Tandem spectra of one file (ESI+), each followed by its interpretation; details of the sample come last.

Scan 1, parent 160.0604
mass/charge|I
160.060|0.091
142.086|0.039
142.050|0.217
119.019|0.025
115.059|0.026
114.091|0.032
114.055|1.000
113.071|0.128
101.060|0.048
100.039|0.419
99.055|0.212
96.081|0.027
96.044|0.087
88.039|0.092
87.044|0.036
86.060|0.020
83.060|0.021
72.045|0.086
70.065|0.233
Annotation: Ion formula C6H10NO4+; adduct and structure open. Estimated probability 0.99. Retention time: 23 s.
Annotated peaks: 70.065 C4H8N+ loss of C2H2O4; 72.045 C3H6NO+ loss of C3H4O3; 88.039 C3H6NO2+ loss of C3H4O2; 96.044 C5H6NO+ loss of CH2O2 + H2O; 100.039 C4H6NO2+ loss of C2H4O2; 114.055 C5H8NO2+ loss of CH2O2; 142.050 C6H8NO3+ loss of H2O; 160.060 precursor

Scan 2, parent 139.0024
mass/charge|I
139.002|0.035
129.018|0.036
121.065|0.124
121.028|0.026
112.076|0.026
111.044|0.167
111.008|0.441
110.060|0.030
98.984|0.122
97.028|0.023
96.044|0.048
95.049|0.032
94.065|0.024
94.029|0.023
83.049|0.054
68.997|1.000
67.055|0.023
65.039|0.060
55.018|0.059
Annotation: Ion formula C6H3O4+; adduct and structure open. Estimated probability 0.99. Retention time: 24 s.
Possible structures for C6H4O5 [M+H-H2O]+ (probability): 4-hydroxy-6-oxopyran-3-carboxylic acid, O=C(O)c1coc(=O)cc1O: 0.12; 2-hydroxy-6-oxopyran-4-carboxylic acid, O=C(O)c1cc(O)oc(=O)c1: 0.09; 4-hydroxy-6-oxopyran-2-carboxylic acid, O=C(O)c1cc(O)cc(=O)o1: 0.08; none of these: 0.71
Annotated peaks: 55.018 C3H3O+ loss of C3O3; 68.997 C3HO2+ loss of C3H2O2; 111.008 C5H3O3+ loss of CO; 139.002 precursor

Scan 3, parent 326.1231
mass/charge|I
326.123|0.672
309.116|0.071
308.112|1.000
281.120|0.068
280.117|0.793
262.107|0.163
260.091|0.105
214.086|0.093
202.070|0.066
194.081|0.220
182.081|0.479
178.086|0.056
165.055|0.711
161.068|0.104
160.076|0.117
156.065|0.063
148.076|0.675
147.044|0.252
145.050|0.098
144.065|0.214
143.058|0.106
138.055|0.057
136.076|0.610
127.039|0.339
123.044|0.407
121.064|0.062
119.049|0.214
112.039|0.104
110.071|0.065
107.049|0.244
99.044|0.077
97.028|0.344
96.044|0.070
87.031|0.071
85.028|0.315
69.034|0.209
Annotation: Ion formula C15H20NO7+; adduct and structure open. Likely class: Carboxylic acids and derivatives. Estimated probability 1.00. Retention time: 22 s.
Annotated peaks: 69.034 C4H5O+; 85.028 C4H5O2+; 96.044 C5H6NO+; 97.028 C5H5O2+; 99.044 C5H7O2+; 107.049 C7H7O+; 112.039 C5H6NO2+; 119.049 C8H7O+; 121.064 C8H9O+; 123.044 C7H7O2+; 127.039 C6H7O3+; 136.076 C8H10NO+; 138.055 C7H8NO2+; 144.065 C6H10NO3+; 145.050 C6H9O4+; 147.044 C9H7O2+; 148.076 C9H10NO+; 156.065 C7H10NO3+; 160.076 C10H10NO+; 165.055 C9H9O3+; 178.086 C10H12NO2+; 182.081 C9H12NO3+; 194.081 C10H12NO3+; 202.070 C8H12NO5+; 214.086 C13H12NO2+; 260.091 C14H14NO4+ loss of CH6O3; 262.107 C14H16NO4+ loss of CH2O2 + H2O; 280.117 C14H18NO5+ loss of CH2O2; 308.112 C15H18NO6+ loss of H2O; 326.123 precursor

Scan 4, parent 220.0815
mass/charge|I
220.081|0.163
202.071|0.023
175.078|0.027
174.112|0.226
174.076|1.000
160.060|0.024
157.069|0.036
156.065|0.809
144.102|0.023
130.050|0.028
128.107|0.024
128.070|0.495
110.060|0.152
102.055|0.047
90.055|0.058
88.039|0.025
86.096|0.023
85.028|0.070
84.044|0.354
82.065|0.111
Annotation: [M+H]+ of C8H13NO6; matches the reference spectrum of CC(NC(CCC(=O)O)C(=O)O)C(=O)O. Retention time: 21 s.
Annotated peaks: 82.065 C5H8N+; 84.044 C4H6NO+; 85.028 C4H5O2+; 90.055 C3H8NO2+; 102.055 C4H8NO2+; 110.060 C6H8NO+; 128.070 C6H10NO2+ loss of C2H4O4; 156.065 C7H10NO3+ loss of CH2O2 + H2O; 174.076 C7H12NO4+ loss of CH2O2; 202.071 C8H12NO5+ loss of H2O; 220.081 precursor

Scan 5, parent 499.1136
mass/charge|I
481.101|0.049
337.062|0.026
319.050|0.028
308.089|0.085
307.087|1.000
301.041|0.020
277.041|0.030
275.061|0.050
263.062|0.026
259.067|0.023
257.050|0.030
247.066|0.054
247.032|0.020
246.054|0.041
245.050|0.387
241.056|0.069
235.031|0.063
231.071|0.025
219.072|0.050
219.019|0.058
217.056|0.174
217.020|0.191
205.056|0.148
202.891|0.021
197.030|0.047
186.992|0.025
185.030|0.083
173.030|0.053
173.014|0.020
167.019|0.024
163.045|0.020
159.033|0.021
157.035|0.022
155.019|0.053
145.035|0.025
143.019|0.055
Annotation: Best formula C17H16F2N8O8 as [M+H]+; not identified further. Retention time: 20 s.
Annotated peaks: 197.030 C6H5N4O4+; 205.056 C5H9N4O5+; 307.087 C11H9F2N8O+; 481.101 C17H15F2N8O7+ loss of H2O

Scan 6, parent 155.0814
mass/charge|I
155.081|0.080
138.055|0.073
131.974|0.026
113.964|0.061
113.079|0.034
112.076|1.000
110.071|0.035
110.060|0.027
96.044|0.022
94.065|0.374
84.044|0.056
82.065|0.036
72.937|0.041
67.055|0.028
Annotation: Likely formula C7H10N2O2 ([M+H]+, ion C7H11N2O2+). Estimated probability 0.80. Retention time: 24 s.
Annotated peaks: 84.044 C4H6NO+ loss of C3H5NO; 94.065 C6H8N+ loss of CH3NO2; 112.076 C6H10NO+ loss of HNCO; 138.055 C7H8NO2+ loss of NH3; 155.081 precursor

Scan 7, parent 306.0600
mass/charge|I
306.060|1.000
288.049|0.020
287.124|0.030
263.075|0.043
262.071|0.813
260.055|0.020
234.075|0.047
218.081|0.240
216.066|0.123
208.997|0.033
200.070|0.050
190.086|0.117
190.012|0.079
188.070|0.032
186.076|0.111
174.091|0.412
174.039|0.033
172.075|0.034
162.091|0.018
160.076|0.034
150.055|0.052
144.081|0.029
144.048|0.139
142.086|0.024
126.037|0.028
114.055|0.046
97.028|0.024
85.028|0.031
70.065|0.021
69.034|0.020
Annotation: Level 4: C14H11NO7 | [M+H]+. Retention time: 24 s.
Annotated peaks: 150.055 C8H8NO2+; 160.076 C10H10NO+; 172.075 C11H10NO+; 174.091 C11H12NO+; 190.086 C11H12NO2+; 200.070 C12H10NO2+; 216.066 C12H10NO3+ loss of C2H2O4; 218.081 C12H12NO3+ loss of C2O4; 262.071 C13H12NO5+ loss of CO2; 306.060 precursor

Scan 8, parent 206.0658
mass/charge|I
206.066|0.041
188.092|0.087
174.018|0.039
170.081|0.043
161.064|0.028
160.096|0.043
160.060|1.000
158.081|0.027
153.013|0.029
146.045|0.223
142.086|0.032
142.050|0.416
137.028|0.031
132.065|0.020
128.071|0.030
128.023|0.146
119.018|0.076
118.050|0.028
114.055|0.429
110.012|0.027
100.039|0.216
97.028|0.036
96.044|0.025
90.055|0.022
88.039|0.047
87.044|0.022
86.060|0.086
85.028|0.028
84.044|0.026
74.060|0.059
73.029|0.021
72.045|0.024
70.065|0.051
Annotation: Likely formula C7H11NO6 ([M+H]+, ion C7H12NO6+). Likely class: Carboxylic acids and derivatives. Estimated probability 0.95. Retention time: 21 s.
Annotated peaks: 70.065 C4H8N+; 74.060 C3H8NO+; 86.060 C4H8NO+; 88.039 C3H6NO2+; 100.039 C4H6NO2+; 114.055 C5H8NO2+ loss of C2H4O4; 142.050 C6H8NO3+ loss of CH2O2 + H2O; 146.045 C5H8NO4+ loss of C2H4O2; 160.060 C6H10NO4+ loss of CH2O2; 206.066 precursor

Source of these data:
Source given for the study: C57BL/6N
Instrument: Q Exactive
Preparation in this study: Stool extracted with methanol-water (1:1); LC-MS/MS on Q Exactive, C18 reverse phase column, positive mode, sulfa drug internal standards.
Sample: latitude and longitude as deposited: 42.06 N, 87.67 W; material: rodent bedding; method: C18 reverse phase, positive mode, Q Exactive; extract: methanol-water (1:1); time: post stress
Dataset: ONR Primary - Stool
